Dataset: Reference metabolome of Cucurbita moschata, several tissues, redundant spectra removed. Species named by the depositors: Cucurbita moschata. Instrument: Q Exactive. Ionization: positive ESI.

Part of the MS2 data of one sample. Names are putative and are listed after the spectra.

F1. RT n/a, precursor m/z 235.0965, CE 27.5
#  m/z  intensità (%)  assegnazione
1  189.0910  100  C12H13O2+
2  235.0962  16  C13H15O4+ (precursor)
3  129.0701  7  C10H9+
4  149.0598  7  C9H9O2+
5  57.0707  7  C4H9+
6  105.0703  7  C8H9+
7  95.0860  6  C7H11+
8  121.0650  6  C8H9O+
9  91.0548  6  C7H7+
10  207.1013  6  C12H15O3+
11  81.0705  5  C6H9+
12  146.0725  5
13  179.1065  5  C11H15O2+
14  93.0705  5  C7H9+
15  131.0857  5  C10H11+
16  161.0963  4  C11H13O+
17  67.0550  4  C5H7+
F2. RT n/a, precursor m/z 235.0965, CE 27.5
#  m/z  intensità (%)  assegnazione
1  189.0910  100  C12H13O2+
2  235.0962  15  C13H15O4+ (precursor)
3  129.0700  7  C10H9+
4  149.0597  7  C9H9O2+
5  121.0650  6  C8H9O+
6  207.1015  6  C12H15O3+
7  146.0725  5
8  131.0857  4  C10H11+
F3. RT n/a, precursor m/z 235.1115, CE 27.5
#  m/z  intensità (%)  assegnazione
1  235.1118  100  C17H15O+ (precursor)
2  220.0884  41  C16H12O+•
3  207.0806  32  C15H11O+
4  107.0496  29  C7H7O+
5  202.0779  17  C16H10+•
6  91.0549  15  C7H7+
7  194.0727  15  C14H10O+•
8  219.0806  14  C16H11O+
9  207.1167  12  C16H15+
10  119.0495  11  C8H7O+
11  217.1017  10  C17H13+
12  57.0708  10
13  179.0856  9  C14H11+
14  192.0933  8  C15H12+•
15  141.0699  7  C11H9+
16  179.1068  6
17  203.0851  5  C16H11+
18  165.0702  5  C13H9+
19  79.0549  5  C6H7+
20  191.0854  5  C15H11+
21  178.0780  4  C14H10+•
22  157.0650  4  C11H9O+
23  206.0730  3
24  93.0705  3  C7H9+
25  115.0544  3  C9H7+
26  233.0946  3
27  205.0650  3  C15H9O+
28  215.0859  2
29  105.0704  2  C8H9+
30  67.0552  2  C5H7+
31  95.0496  2  C6H7O+
32  216.0939  2
33  81.0707  2  C6H9+
34  107.0857  2
35  189.0690  2
36  95.0860  2
F4. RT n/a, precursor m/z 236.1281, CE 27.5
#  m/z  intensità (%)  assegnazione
1  107.0495  100  C7H7O+
2  130.0863  55  C6H12NO2+
3  70.0659  39  C4H8N+
4  236.1294  4  C13H18NO3+ (precursor)
F5. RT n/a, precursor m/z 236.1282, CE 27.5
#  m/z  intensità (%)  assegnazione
1  190.1227  100  C12H16NO+
2  119.0733  65  C8H9N+•
3  91.0548  16  C7H7+
4  120.0813  16  C8H10N+
5  236.1288  14  C13H18NO3+ (precursor)
6  70.0660  13  C4H8N+
7  172.1118  12  C12H14N+
8  103.0547  8  C8H7+
9  118.0654  7  C8H8N+
10  87.0684  6
11  57.0708  6  C4H9+
12  107.0497  6  C7H7O+
13  84.0816  5  C5H10N+
14  105.0702  4  C8H9+
15  130.0659  4  C9H8N+
F6. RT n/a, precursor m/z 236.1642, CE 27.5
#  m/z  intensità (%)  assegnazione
1  121.0649  100  C8H9O+
2  138.0912  21  C8H12NO+
3  93.0703  8  C7H9+
4  103.0546  6  C8H7+
5  236.1641  5  C14H22NO2+ (precursor)
6  91.0547  5  C7H7+
7  71.0862  4  C5H11+
F7. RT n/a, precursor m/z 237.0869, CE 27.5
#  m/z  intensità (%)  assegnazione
1  146.0601  100  C9H8NO+
2  191.0816  22  C10H11N2O2+
3  148.0392  17  C8H6NO2+
4  174.0549  17  C10H8NO2+
5  130.0653  12  C9H8N+
6  157.0761  10  C10H9N2+
7  118.0653  8  C8H8N+
8  237.0865  8  C11H13N2O4+ (precursor)
9  128.0496  7  C9H6N+
10  203.0816  6
11  173.0712  5  C10H9N2O+
12  220.0612  4  C11H10NO4+
13  136.0759  4  C8H10NO+
F8. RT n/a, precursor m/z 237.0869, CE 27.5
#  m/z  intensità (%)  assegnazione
1  146.0600  100  C9H8NO+
2  136.0757  71  C8H10NO+
3  107.0495  67
4  118.0654  54  C8H8N+
5  174.0550  54  C10H8NO2+
6  192.0654  45  C10H10NO3+
7  94.0656  37  C6H8N+
8  108.0529  22
9  120.0446  19  C7H6NO+
10  202.0499  18  C11H8NO3+
11  131.0815  17
12  150.0550  17  C8H8NO2+
13  70.0659  15  C4H8N+
14  132.0445  14  C8H6NO+
15  130.0864  13
16  220.0604  13  C11H10NO4+
17  164.0705  11  C9H10NO2+
18  88.0399  10
19  131.0491  10
20  131.0899  10
21  99.0081  9  C4H3O3+
22  104.0498  9  C7H6N+
23  91.0547  9  C7H7+
24  56.9656  9
25  72.0815  9
26  131.1180  8
27  74.0243  7  C2H4NO2+
28  114.0916  7
29  148.0391  6  C8H6NO2+
30  67.0551  6
31  81.0705  5
32  93.0706  5
33  79.0548  5
34  85.0290  5
35  121.0652  5
36  237.0873  5  C11H13N2O4+ (precursor)

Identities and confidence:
F1 (235.0965): The ion is C13H15O4+. Confidence 1.00.
F2 (235.0965): The ion is C13H15O4+. Confidence 1.00.
F3 (235.1115): The ion is C17H15O+.
F4 (236.1281): C13H18NO3+; most likely C13H17NO3 as [M+H]+. No structure assigned. Confidence 0.93.
F5 (236.1282): C13H18NO3+; most likely C13H17NO3 as [M+H]+. No structure assigned. Class: Carboxylic acids and derivatives. Confidence 0.96.
Structure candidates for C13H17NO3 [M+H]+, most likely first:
CC(=O)C(C)NC(Cc1ccccc1)C(=O)O (in silico) (0.19)
something else (0.81)
F6 (236.1642): C14H22NO2+; most likely C14H21NO2 as [M+H]+. No structure assigned. Class: Phenols. Confidence 0.95.
F7 (237.0869): C11H13N2O4+; most likely C11H12N2O4 as [M+H]+. No structure assigned.
Structure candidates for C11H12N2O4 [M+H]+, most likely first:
O=C(O)C1CC2(OO)c3ccccc3NC2N1 (0.22)
NC(CC12OOC1Nc1ccccc12)C(=O)O (0.11)
Formylkynurenine, NC(CC(=O)c1ccccc1NC=O)C(=O)O (0.08)
O=C(O)C1CC2c3ccccc3N(O)C2(O)N1 (0.07)
2-amino-3-[(3S)-3-hydroperoxyindol-3-yl]propanoic acid, NC(CC1(OO)C=Nc2ccccc21)C(=O)O (0.06)
something else (0.46)
F8 (237.0869): Tentative: Formylkynurenine (C11H12N2O4, [M+H]+), NC(CC(=O)c1ccccc1NC=O)C(=O)O, or a close isomer.
